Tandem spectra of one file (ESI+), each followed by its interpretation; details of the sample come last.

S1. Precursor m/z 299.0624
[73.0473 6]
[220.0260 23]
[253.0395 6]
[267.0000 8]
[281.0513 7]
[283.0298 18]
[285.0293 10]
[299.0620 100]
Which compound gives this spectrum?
Unassigned. RT 360 s.

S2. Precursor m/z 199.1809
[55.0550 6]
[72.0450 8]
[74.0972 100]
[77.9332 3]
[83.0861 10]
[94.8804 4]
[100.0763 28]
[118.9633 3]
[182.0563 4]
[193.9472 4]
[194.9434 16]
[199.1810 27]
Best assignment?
Likely formula C11H22N2O ([M+H]+, ion C11H23N2O+). Likely class: Organic carbonic acids and derivatives. RT 327 s.
Structure candidates for C11H22N2O [M+H]+, most likely first: 3-cyclohexyl-1,1-diethylurea, CCN(CC)C(=O)NC1CCCCC1 (0.20); not listed (0.80)
Peak formulas, by exact mass: 199.1810 precursor; 100.0763 C5H10NO+ (loss of C6H13N); 83.0861 C6H11+ (loss of C5H12N2O); 74.0972 C4H12N+ (loss of C7H11NO); 72.0450 C3H6NO+ (loss of C8H17N); 55.0550 C4H7+ (loss of C7H16N2O)

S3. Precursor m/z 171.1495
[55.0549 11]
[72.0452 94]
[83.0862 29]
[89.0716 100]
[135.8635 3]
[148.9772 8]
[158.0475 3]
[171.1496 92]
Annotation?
Likely formula C9H18N2O ([M+H]+, ion C9H19N2O+). RT 319 s.
Structure candidates for C9H18N2O [M+H]+, most likely first: 3-Cyclohexyl-1,1-dimethylurea, CN(C)C(=O)NC1CCCCC1 (0.28); not listed (0.72)
Peak formulas, by exact mass: 171.1496 precursor; 89.0716 C3H9N2O+ (loss of C6H10); 83.0862 C6H11+ (loss of C3H8N2O); 72.0452 C3H6NO+ (loss of C6H13N); 55.0549 C4H7+ (loss of C5H12N2O)

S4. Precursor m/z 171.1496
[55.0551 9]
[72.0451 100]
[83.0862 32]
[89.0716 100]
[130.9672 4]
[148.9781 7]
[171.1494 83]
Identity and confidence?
Likely formula C9H18N2O ([M+H]+, ion C9H19N2O+). RT 346 s.
Structure candidates for C9H18N2O [M+H]+, most likely first: 3-Cyclohexyl-1,1-dimethylurea, CN(C)C(=O)NC1CCCCC1 (0.28); not listed (0.72)
Peak formulas, by exact mass: 171.1494 precursor; 89.0716 C3H9N2O+ (loss of C6H10); 83.0862 C6H11+ (loss of C3H8N2O); 72.0451 C3H6NO+ (loss of C6H13N); 55.0551 C4H7+ (loss of C5H12N2O)

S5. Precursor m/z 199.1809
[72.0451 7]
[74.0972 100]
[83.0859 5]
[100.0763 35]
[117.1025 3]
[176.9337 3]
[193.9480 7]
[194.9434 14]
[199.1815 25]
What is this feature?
Likely formula C11H22N2O ([M+H]+, ion C11H23N2O+). Likely class: Organic carbonic acids and derivatives. RT 322 s.
Structure candidates for C11H22N2O [M+H]+, most likely first: 3-cyclohexyl-1,1-diethylurea, CCN(CC)C(=O)NC1CCCCC1 (0.20); not listed (0.80)
Peak formulas, by exact mass: 199.1815 precursor; 100.0763 C5H10NO+ (loss of C6H13N); 83.0859 C6H11+ (loss of C5H12N2O); 74.0972 C4H12N+ (loss of C7H11NO); 72.0451 C3H6NO+ (loss of C8H17N)

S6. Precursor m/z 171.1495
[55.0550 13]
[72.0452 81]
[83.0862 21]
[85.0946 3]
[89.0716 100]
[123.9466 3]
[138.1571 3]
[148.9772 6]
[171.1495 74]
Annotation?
Likely formula C9H18N2O ([M+H]+, ion C9H19N2O+). RT 330 s.
Structure candidates for C9H18N2O [M+H]+, most likely first: 3-Cyclohexyl-1,1-dimethylurea, CN(C)C(=O)NC1CCCCC1 (0.28); not listed (0.72)
Peak formulas, by exact mass: 171.1495 precursor; 89.0716 C3H9N2O+ (loss of C6H10); 83.0862 C6H11+ (loss of C3H8N2O); 72.0452 C3H6NO+ (loss of C6H13N); 55.0550 C4H7+ (loss of C5H12N2O)

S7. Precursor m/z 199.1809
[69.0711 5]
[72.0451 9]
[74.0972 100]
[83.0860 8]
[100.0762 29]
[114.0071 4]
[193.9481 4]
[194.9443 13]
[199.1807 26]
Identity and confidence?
Likely formula C11H22N2O ([M+H]+, ion C11H23N2O+). Likely class: Organic carbonic acids and derivatives. RT 360 s.
Structure candidates for C11H22N2O [M+H]+, most likely first: 3-cyclohexyl-1,1-diethylurea, CCN(CC)C(=O)NC1CCCCC1 (0.20); not listed (0.80)
Peak formulas, by exact mass: 199.1807 precursor; 100.0762 C5H10NO+ (loss of C6H13N); 83.0860 C6H11+ (loss of C5H12N2O); 74.0972 C4H12N+ (loss of C7H11NO); 72.0451 C3H6NO+ (loss of C8H17N); 69.0711 C5H9+ (loss of C6H14N2O)

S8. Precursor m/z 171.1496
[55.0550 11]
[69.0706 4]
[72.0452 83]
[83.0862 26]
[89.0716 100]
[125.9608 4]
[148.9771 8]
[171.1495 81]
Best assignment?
Likely formula C9H18N2O ([M+H]+, ion C9H19N2O+). RT 357 s.
Structure candidates for C9H18N2O [M+H]+, most likely first: 3-Cyclohexyl-1,1-dimethylurea, CN(C)C(=O)NC1CCCCC1 (0.28); not listed (0.72)
Peak formulas, by exact mass: 171.1495 precursor; 89.0716 C3H9N2O+ (loss of C6H10); 83.0862 C6H11+ (loss of C3H8N2O); 72.0452 C3H6NO+ (loss of C6H13N); 69.0706 C5H9+ (loss of C4H10N2O); 55.0550 C4H7+ (loss of C5H12N2O)

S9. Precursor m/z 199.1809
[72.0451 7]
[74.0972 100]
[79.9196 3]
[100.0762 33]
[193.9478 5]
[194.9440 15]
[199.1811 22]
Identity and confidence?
Likely formula C11H22N2O ([M+H]+, ion C11H23N2O+). Likely class: Organic carbonic acids and derivatives. RT 314 s.
Structure candidates for C11H22N2O [M+H]+, most likely first: 3-cyclohexyl-1,1-diethylurea, CCN(CC)C(=O)NC1CCCCC1 (0.20); not listed (0.80)
Peak formulas, by exact mass: 199.1811 precursor; 100.0762 C5H10NO+ (loss of C6H13N); 74.0972 C4H12N+ (loss of C7H11NO); 72.0451 C3H6NO+ (loss of C8H17N)

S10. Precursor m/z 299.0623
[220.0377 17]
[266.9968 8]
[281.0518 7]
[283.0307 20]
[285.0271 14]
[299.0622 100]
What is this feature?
Unknown. RT 328 s.

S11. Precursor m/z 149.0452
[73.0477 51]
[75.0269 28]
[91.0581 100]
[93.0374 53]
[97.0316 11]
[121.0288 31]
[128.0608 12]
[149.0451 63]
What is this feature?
No confident match or formula. RT 325 s.

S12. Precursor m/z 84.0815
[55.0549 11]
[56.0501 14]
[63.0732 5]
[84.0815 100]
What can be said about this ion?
The ion is C5H10N+. RT 342 s.
Structure candidates for C5H9N [M+H]+, most likely first: Pentanenitrile, CCCCC#N (0.13); 2-Methylbutyronitrile, CCC(C)C#N (0.03); 2-methyl-1-azabicyclo[1.1.1]pentane, CC1C2CN1C2 (0.03); not listed (0.81)
Peak formulas, by exact mass: 84.0815 precursor; 56.0501 C3H6N+ (loss of C2H4); 55.0549 C4H7+ (loss of CH3N)

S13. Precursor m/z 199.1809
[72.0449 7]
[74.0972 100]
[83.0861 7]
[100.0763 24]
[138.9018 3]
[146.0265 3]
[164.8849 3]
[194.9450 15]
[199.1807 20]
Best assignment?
Likely formula C11H22N2O ([M+H]+, ion C11H23N2O+). Likely class: Organic carbonic acids and derivatives. RT 333 s.
Structure candidates for C11H22N2O [M+H]+, most likely first: 3-cyclohexyl-1,1-diethylurea, CCN(CC)C(=O)NC1CCCCC1 (0.20); not listed (0.80)
Peak formulas, by exact mass: 199.1807 precursor; 100.0763 C5H10NO+ (loss of C6H13N); 83.0861 C6H11+ (loss of C5H12N2O); 74.0972 C4H12N+ (loss of C7H11NO); 72.0449 C3H6NO+ (loss of C8H17N)

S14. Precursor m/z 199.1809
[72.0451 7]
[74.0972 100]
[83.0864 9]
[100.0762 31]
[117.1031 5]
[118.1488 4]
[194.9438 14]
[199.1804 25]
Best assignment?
Likely formula C11H22N2O ([M+H]+, ion C11H23N2O+). Likely class: Organic carbonic acids and derivatives. RT 349 s.
Structure candidates for C11H22N2O [M+H]+, most likely first: 3-cyclohexyl-1,1-diethylurea, CCN(CC)C(=O)NC1CCCCC1 (0.20); not listed (0.80)
Peak formulas, by exact mass: 199.1804 precursor; 117.1031 C5H13N2O+ (loss of C6H10); 100.0762 C5H10NO+ (loss of C6H13N); 83.0864 C6H11+ (loss of C5H12N2O); 74.0972 C4H12N+ (loss of C7H11NO); 72.0451 C3H6NO+ (loss of C8H17N)

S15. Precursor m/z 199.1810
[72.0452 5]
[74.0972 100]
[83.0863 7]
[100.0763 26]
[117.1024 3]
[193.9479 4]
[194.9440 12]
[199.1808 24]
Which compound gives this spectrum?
Likely formula C11H22N2O ([M+H]+, ion C11H23N2O+). Likely class: Organic carbonic acids and derivatives. RT 344 s.
Structure candidates for C11H22N2O [M+H]+, most likely first: 3-cyclohexyl-1,1-diethylurea, CCN(CC)C(=O)NC1CCCCC1 (0.20); not listed (0.80)
Peak formulas, by exact mass: 199.1808 precursor; 100.0763 C5H10NO+ (loss of C6H13N); 83.0863 C6H11+ (loss of C5H12N2O); 74.0972 C4H12N+ (loss of C7H11NO); 72.0452 C3H6NO+ (loss of C8H17N)

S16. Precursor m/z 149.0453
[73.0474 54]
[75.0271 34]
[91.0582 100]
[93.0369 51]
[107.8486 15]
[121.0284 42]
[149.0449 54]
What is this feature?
Unknown. RT 358 s.

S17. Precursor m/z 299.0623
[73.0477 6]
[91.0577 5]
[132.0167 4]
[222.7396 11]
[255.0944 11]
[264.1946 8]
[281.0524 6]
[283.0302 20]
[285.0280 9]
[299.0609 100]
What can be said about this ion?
Unknown. RT 317 s.

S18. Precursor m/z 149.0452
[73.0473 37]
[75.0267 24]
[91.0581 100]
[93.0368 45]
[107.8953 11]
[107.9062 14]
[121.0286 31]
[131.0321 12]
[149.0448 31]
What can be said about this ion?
Unassigned. RT 331 s.

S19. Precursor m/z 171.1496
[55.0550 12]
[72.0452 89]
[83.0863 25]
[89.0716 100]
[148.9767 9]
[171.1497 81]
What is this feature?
Likely formula C9H18N2O ([M+H]+, ion C9H19N2O+). RT 324 s.
Structure candidates for C9H18N2O [M+H]+, most likely first: 3-Cyclohexyl-1,1-dimethylurea, CN(C)C(=O)NC1CCCCC1 (0.28); not listed (0.72)
Peak formulas, by exact mass: 171.1497 precursor; 89.0716 C3H9N2O+ (loss of C6H10); 83.0863 C6H11+ (loss of C3H8N2O); 72.0452 C3H6NO+ (loss of C6H13N); 55.0550 C4H7+ (loss of C5H12N2O)

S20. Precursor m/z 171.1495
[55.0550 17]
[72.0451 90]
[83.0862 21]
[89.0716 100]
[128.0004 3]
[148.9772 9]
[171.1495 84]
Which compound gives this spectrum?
Likely formula C9H18N2O ([M+H]+, ion C9H19N2O+). RT 313 s.
Structure candidates for C9H18N2O [M+H]+, most likely first: 3-Cyclohexyl-1,1-dimethylurea, CN(C)C(=O)NC1CCCCC1 (0.28); not listed (0.72)
Peak formulas, by exact mass: 171.1495 precursor; 89.0716 C3H9N2O+ (loss of C6H10); 83.0862 C6H11+ (loss of C3H8N2O); 72.0451 C3H6NO+ (loss of C6H13N); 55.0550 C4H7+ (loss of C5H12N2O)

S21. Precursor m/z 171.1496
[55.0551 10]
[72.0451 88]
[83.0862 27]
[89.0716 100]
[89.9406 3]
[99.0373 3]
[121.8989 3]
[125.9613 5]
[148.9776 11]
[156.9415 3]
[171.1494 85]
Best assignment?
Likely formula C9H18N2O ([M+H]+, ion C9H19N2O+). RT 335 s.
Structure candidates for C9H18N2O [M+H]+, most likely first: 3-Cyclohexyl-1,1-dimethylurea, CN(C)C(=O)NC1CCCCC1 (0.28); not listed (0.72)
Peak formulas, by exact mass: 171.1494 precursor; 89.0716 C3H9N2O+ (loss of C6H10); 83.0862 C6H11+ (loss of C3H8N2O); 72.0451 C3H6NO+ (loss of C6H13N); 55.0551 C4H7+ (loss of C5H12N2O)

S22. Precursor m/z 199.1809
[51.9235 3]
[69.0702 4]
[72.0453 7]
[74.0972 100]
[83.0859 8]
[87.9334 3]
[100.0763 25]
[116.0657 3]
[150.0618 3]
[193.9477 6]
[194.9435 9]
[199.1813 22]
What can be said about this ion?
Likely formula C11H22N2O ([M+H]+, ion C11H23N2O+). Likely class: Organic carbonic acids and derivatives. RT 354 s.
Structure candidates for C11H22N2O [M+H]+, most likely first: 3-cyclohexyl-1,1-diethylurea, CCN(CC)C(=O)NC1CCCCC1 (0.20); not listed (0.80)
Peak formulas, by exact mass: 199.1813 precursor; 100.0763 C5H10NO+ (loss of C6H13N); 83.0859 C6H11+ (loss of C5H12N2O); 74.0972 C4H12N+ (loss of C7H11NO); 72.0453 C3H6NO+ (loss of C8H17N); 69.0702 C5H9+ (loss of C6H14N2O)

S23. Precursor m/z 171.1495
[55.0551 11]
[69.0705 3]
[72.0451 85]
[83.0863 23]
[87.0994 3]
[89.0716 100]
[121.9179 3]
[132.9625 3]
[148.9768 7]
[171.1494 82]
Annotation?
Likely formula C9H18N2O ([M+H]+, ion C9H19N2O+). RT 340 s.
Structure candidates for C9H18N2O [M+H]+, most likely first: 3-Cyclohexyl-1,1-dimethylurea, CN(C)C(=O)NC1CCCCC1 (0.28); not listed (0.72)
Peak formulas, by exact mass: 171.1494 precursor; 89.0716 C3H9N2O+ (loss of C6H10); 83.0863 C6H11+ (loss of C3H8N2O); 72.0451 C3H6NO+ (loss of C6H13N); 55.0551 C4H7+ (loss of C5H12N2O)

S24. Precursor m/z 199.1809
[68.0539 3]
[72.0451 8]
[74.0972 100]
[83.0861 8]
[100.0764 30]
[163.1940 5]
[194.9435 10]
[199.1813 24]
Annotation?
Likely formula C11H22N2O ([M+H]+, ion C11H23N2O+). Likely class: Organic carbonic acids and derivatives. RT 338 s.
Structure candidates for C11H22N2O [M+H]+, most likely first: 3-cyclohexyl-1,1-diethylurea, CCN(CC)C(=O)NC1CCCCC1 (0.20); not listed (0.80)
Peak formulas, by exact mass: 199.1813 precursor; 100.0764 C5H10NO+ (loss of C6H13N); 83.0861 C6H11+ (loss of C5H12N2O); 74.0972 C4H12N+ (loss of C7H11NO); 72.0451 C3H6NO+ (loss of C8H17N)

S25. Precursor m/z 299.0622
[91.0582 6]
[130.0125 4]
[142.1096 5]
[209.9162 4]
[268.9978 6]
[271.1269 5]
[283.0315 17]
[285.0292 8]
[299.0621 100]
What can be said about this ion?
Unassigned. RT 354 s.

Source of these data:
Species: Synechococcus elongatus
Mass spectrometer: Q Exactive HF
Study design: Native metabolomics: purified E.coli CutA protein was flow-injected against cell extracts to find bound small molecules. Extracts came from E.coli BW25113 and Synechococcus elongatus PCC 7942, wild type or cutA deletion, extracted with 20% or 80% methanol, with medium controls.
Preparation in this study: Cell pellets from exponentially growing cultures extracted with 20% or 80% MeOH; CutA protein flow-injected with extract; Q Exactive HF.
Treatment: CutA protein flow injection
Extract: 80% methanol
Genotype: wild type
Data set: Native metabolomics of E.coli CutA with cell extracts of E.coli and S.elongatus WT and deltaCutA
Tags: CutA, native metabolomics
